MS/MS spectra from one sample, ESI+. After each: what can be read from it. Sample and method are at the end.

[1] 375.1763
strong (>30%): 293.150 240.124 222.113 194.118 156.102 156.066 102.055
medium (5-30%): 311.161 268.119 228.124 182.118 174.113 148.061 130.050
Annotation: Likely formula C16H26N2O8 ([M+H]+, ion C16H27N2O8+). Class: Carboxylic acids and derivatives. tR 2.8 min.
Assigned peaks: 311.161 C15H23N2O5+; 293.150 C15H21N2O4+; 268.119 C13H18NO5+; 240.124 C12H18NO4+; 228.124 C11H18NO4+; 222.113 C12H16NO3+; 194.118 C11H16NO2+; 182.118 C10H16NO2+; 174.113 C8H16NO3+; 156.102 C8H14NO2+; 156.066 C7H10NO3+; 148.061 C5H10NO4+; 130.050 C5H8NO3+; 102.055 C4H8NO2+

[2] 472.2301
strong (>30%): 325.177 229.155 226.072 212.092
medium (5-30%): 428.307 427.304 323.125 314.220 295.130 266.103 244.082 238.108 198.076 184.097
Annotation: Likely formula C21H33N3O9 ([M+H]+, ion C21H34N3O9+). tR 2.9 min.
Assigned peaks: 325.177 C16H25N2O5+; 323.125 C15H19N2O6+; 295.130 C14H19N2O5+; 266.103 C13H16NO5+; 244.082 C10H14NO6+; 238.108 C12H16NO4+; 229.155 C11H21N2O3+; 226.072 C10H12NO5+; 212.092 C10H14NO4+; 198.076 C9H12NO4+; 184.097 C9H14NO3+

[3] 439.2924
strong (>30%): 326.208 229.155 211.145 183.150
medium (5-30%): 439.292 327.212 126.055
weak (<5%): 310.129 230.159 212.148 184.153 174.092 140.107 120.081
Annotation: Likely formula C22H38N4O5 ([M+H]+, ion C22H39N4O5+). Class: Polypeptides. tR 2.9 min.
Assigned peaks: 439.292 precursor; 326.208 C16H28N3O4+; 229.155 C11H21N2O3+; 211.145 C11H19N2O2+; 183.150 C10H19N2O+; 126.055 C6H8NO2+
Structure candidates for C22H38N4O5 [M+H]+, most likely first: CC(C)CC(N)C(=O)N1CCCC1C(=O)N1CCCC1C(=O)NC(CC(C)C)C(=O)O: 0.09; CCC(C)C(N)C(=O)N1CCCC1C(=O)N1CCCC1C(=O)NC(CC(C)C)C(=O)O (in silico): 0.07; CCC(C)C(NC(=O)C1CCCN1C(=O)C1CCCN1C(=O)C(N)CC(C)C)C(=O)O (in silico): 0.04; CCC(C)C(N)C(=O)N1CCCC1C(=O)N1CCCC1C(=O)NC(C(=O)O)C(C)CC (in silico): 0.04; other: 0.76

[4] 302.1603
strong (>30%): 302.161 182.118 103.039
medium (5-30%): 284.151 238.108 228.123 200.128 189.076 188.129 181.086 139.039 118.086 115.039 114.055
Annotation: Ion formula C14H24NO6+; adduct and structure open. tR 2.5 min.
Assigned peaks: 302.161 precursor; 238.108 C12H16NO4+; 228.123 C11H18NO4+; 200.128 C10H18NO3+; 189.076 C8H13O5+; 188.129 C9H18NO3+; 182.118 C10H16NO2+; 181.086 C10H13O3+; 139.039 C7H7O3+; 118.086 C5H12NO2+; 115.039 C5H7O3+; 114.055 C5H8NO2+; 103.039 C4H7O3+

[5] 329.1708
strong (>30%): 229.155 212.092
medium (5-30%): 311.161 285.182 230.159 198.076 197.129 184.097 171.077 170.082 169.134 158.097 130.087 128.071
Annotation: Likely formula C15H24N2O6 ([M+H]+, ion C15H25N2O6+). tR 2.7 min.
Assigned peaks: 311.161 C15H23N2O5+; 285.182 C14H25N2O4+; 229.155 C11H21N2O3+; 212.092 C10H14NO4+; 198.076 C9H12NO4+; 197.129 C10H17N2O2+; 184.097 C9H14NO3+; 171.077 C7H11N2O3+; 170.082 C8H12NO3+; 169.134 C9H17N2O+; 158.097 C11H12N+; 130.087 C6H12NO2+; 128.071 C6H10NO2+

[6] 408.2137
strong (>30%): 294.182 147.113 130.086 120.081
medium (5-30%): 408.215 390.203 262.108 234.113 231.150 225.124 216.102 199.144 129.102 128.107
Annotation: Likely formula C20H29N3O6 ([M+H]+, ion C20H30N3O6+). tR 2.5 min.
Assigned peaks: 408.215 precursor; 390.203 C20H28N3O5+; 294.182 C15H24N3O3+; 262.108 C14H16NO4+; 234.113 C13H16NO3+; 231.150 C14H19N2O+; 225.124 C11H17N2O3+; 216.102 C13H14NO2+; 199.144 C10H19N2O2+; 147.113 C6H15N2O2+; 130.086 C6H12NO2+; 129.102 C6H13N2O+; 128.107 C7H14NO+; 120.081 C8H10N+

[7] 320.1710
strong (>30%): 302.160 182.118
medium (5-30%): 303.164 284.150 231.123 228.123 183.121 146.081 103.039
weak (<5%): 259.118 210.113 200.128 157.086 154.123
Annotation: Likely formula C14H25NO7 ([M+H]+, ion C14H26NO7+). Class: Carboxylic acids and derivatives. tR 2.6 min.
Assigned peaks: 302.160 C14H24NO6+; 284.150 C14H22NO5+; 231.123 C11H19O5+; 228.123 C11H18NO4+; 182.118 C10H16NO2+; 154.123 C9H16NO+; 146.081 C6H12NO3+; 103.039 C4H7O3+

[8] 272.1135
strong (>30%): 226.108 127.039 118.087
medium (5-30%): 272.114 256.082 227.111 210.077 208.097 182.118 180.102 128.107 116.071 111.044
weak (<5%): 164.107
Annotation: Likely formula C12H17NO6 ([M+H]+, ion C12H18NO6+). Class: Carboxylic acids and derivatives. tR 2.8 min.
Assigned peaks: 272.114 precursor; 256.082 C11H14NO6+; 226.108 C11H16NO4+; 210.077 C10H12NO4+; 208.097 C11H14NO3+; 182.118 C10H16NO2+; 180.102 C10H14NO2+; 164.107 C10H14NO+; 128.107 C7H14NO+; 127.039 C6H7O3+; 118.087 C5H12NO2+; 116.071 C5H10NO2+; 111.044 C6H7O2+

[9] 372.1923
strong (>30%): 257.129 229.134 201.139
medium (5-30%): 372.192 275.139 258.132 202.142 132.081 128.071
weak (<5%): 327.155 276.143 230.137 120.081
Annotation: Likely formula C20H25N3O4 ([M+H]+, ion C20H26N3O4+). Class: Carboxylic acids and derivatives. tR 2.8 min.
Assigned peaks: 372.192 precursor; 275.139 C15H19N2O3+; 257.129 C15H17N2O2+; 229.134 C14H17N2O+; 201.139 C13H17N2+; 132.081 C9H10N+; 128.071 C6H10NO2+

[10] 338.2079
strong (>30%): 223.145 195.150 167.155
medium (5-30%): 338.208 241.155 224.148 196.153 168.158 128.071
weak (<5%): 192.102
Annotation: Likely formula C17H27N3O4 ([M+H]+, ion C17H28N3O4+). Class: Carboxylic acids and derivatives. tR 2.5 min.
Assigned peaks: 338.208 precursor; 241.155 C12H21N2O3+; 223.145 C12H19N2O2+; 195.150 C11H19N2O+; 167.155 C10H19N2+; 128.071 C6H10NO2+

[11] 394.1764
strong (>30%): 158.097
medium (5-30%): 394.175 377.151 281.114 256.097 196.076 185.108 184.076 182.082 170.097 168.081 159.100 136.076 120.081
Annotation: Likely formula C22H23N3O4 ([M+H]+, ion C22H24N3O4+). tR 2.8 min.
Assigned peaks: 394.175 precursor; 377.151 C22H21N2O4+; 256.097 C15H14NO3+; 196.076 C13H10NO+; 185.108 C12H13N2+; 184.076 C12H10NO+; 182.082 C9H12NO3+; 170.097 C12H12N+; 168.081 C12H10N+; 158.097 C11H12N+; 136.076 C8H10NO+; 120.081 C8H10N+
Structure candidates for C22H23N3O4 [M+H]+, most likely first: CC1NC(C(=O)NC(Cc2ccc(O)cc2)C(=O)O)Cc2c1[nH]c1ccccc21 (in silico): 0.16; other: 0.84

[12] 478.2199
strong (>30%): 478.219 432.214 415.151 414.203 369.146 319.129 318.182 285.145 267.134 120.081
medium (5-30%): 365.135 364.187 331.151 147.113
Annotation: Likely formula C23H31N3O8 ([M+H]+, ion C23H32N3O8+). Class: Carboxylic acids and derivatives. tR 2.6 min.
Assigned peaks: 478.219 precursor; 432.214 C22H30N3O6+; 415.151 C21H23N2O7+; 414.203 C22H28N3O5+; 369.146 C20H21N2O5+; 365.135 C17H21N2O7+; 364.187 C18H26N3O5+; 331.151 C14H23N2O7+; 319.129 C16H19N2O5+; 318.182 C17H24N3O3+; 285.145 C13H21N2O5+; 267.134 C13H19N2O4+; 147.113 C6H15N2O2+; 120.081 C8H10N+

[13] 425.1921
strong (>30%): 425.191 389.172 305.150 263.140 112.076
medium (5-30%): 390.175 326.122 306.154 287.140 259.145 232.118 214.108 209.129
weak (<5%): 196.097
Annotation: Likely formula C20H28N2O8 ([M+H]+, ion C20H29N2O8+). Class: Carboxylic acids and derivatives. tR 2.7 min.
Assigned peaks: 425.191 precursor; 389.172 C20H25N2O6+; 305.150 C16H21N2O4+; 287.140 C16H19N2O3+; 263.140 C14H19N2O3+; 259.145 C15H19N2O2+; 232.118 C10H18NO5+; 214.108 C10H16NO4+; 209.129 C11H17N2O2+; 196.097 C10H14NO3+; 112.076 C6H10NO+

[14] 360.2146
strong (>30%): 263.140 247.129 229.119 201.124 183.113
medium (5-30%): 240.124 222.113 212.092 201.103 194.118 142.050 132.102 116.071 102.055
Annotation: Likely formula C16H29N3O6 ([M+H]+, ion C16H30N3O6+). tR 2.5 min.
Assigned peaks: 263.140 C14H19N2O3+; 247.129 C10H19N2O5+; 240.124 C12H18NO4+; 229.119 C10H17N2O4+; 212.092 C10H14NO4+; 201.124 C9H17N2O3+; 194.118 C11H16NO2+; 183.113 C9H15N2O2+; 142.050 C6H8NO3+; 132.102 C6H14NO2+; 116.071 C5H10NO2+; 102.055 C4H8NO2+

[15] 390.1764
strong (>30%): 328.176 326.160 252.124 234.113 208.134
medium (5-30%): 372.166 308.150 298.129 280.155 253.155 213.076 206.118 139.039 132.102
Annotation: Ion formula C17H28NO9+; adduct and structure open. Class: Carboxylic acids and derivatives. tR 2.7 min.
Assigned peaks: 372.166 C17H26NO8+; 328.176 C16H26NO6+; 326.160 C16H24NO6+; 308.150 C16H22NO5+; 298.129 C14H20NO6+; 280.155 C15H22NO4+; 252.124 C13H18NO4+; 213.076 C10H13O5+; 208.134 C12H18NO2+; 206.118 C12H16NO2+; 139.039 C7H7O3+; 132.102 C6H14NO2+

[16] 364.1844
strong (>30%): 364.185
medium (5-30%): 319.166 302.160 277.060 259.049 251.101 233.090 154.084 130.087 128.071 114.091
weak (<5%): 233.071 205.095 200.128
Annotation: Likely formula C16H27N3O5 ([M+Na]+, ion C16H27N3NaO5+). tR 2.8 min.
Assigned peaks: 364.185 precursor; 302.160 C15H23N2NaO3+•; 251.101 C10H16N2NaO4+; 233.090 C10H14N2NaO3+; 205.095 C9H14N2NaO2+; 200.128 C10H18NO3+; 154.084 C6H13NNaO2+; 130.087 C6H12NO2+; 128.071 C6H10NO2+; 114.091 C6H12NO+

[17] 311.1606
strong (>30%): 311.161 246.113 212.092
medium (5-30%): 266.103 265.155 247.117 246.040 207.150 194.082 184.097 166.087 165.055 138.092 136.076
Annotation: Ion formula probably C15H23N2O5+. tR 2.6 min.
Assigned peaks: 311.161 precursor; 266.103 C13H16NO5+; 265.155 C14H21N2O3+; 246.113 C14H16NO3+; 212.092 C10H14NO4+; 207.150 C12H19N2O+; 194.082 C10H12NO3+; 184.097 C9H14NO3+; 166.087 C9H12NO2+; 165.055 C9H9O3+; 138.092 C8H12NO+; 136.076 C8H10NO+

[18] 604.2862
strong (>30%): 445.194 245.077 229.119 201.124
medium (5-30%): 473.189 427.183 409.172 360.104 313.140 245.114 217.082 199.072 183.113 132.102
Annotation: Likely formula C25H41N5O12 ([M+H]+, ion C25H42N5O12+). Class: Polypeptides. tR 2.9 min.
Assigned peaks: 473.189 C19H29N4O10+; 445.194 C18H29N4O9+; 360.104 C13H18N3O9+; 313.140 C14H21N2O6+; 245.114 C10H17N2O5+; 245.077 C9H13N2O6+; 229.119 C10H17N2O4+; 217.082 C8H13N2O5+; 201.124 C9H17N2O3+; 199.072 C8H11N2O4+; 183.113 C9H15N2O2+; 132.102 C6H14NO2+

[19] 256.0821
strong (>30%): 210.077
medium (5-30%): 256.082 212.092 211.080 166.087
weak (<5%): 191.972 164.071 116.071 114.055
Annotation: Likely formula C11H13NO6 ([M+H]+, ion C11H14NO6+). Class: Carboxylic acids and derivatives. tR 2.8 min.
Assigned peaks: 256.082 precursor; 212.092 C10H14NO4+; 210.077 C10H12NO4+; 166.087 C9H12NO2+; 116.071 C5H10NO2+; 114.055 C5H8NO2+

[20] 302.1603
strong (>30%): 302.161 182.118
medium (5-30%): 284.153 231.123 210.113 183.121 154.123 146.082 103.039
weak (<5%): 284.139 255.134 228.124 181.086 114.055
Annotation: Ion formula C14H24NO6+; adduct and structure open. tR 3.0 min.
Assigned peaks: 302.161 precursor; 231.123 C11H19O5+; 228.124 C11H18NO4+; 210.113 C11H16NO3+; 182.118 C10H16NO2+; 154.123 C9H16NO+; 146.082 C6H12NO3+; 114.055 C5H8NO2+; 103.039 C4H7O3+

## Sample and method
Organism or sample type: Novosphingobium sp. CF614
Instrument: Q Exactive
Preparation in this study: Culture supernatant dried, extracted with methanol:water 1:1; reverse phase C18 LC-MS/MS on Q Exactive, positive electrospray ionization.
Material: culture supernatant
Extract: methanol-water (1:1)
Strain: Novosphingobium sp. CF614
Method: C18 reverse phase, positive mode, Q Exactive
Medium: R2A
Data set: Populus trees 153 microbial isolates
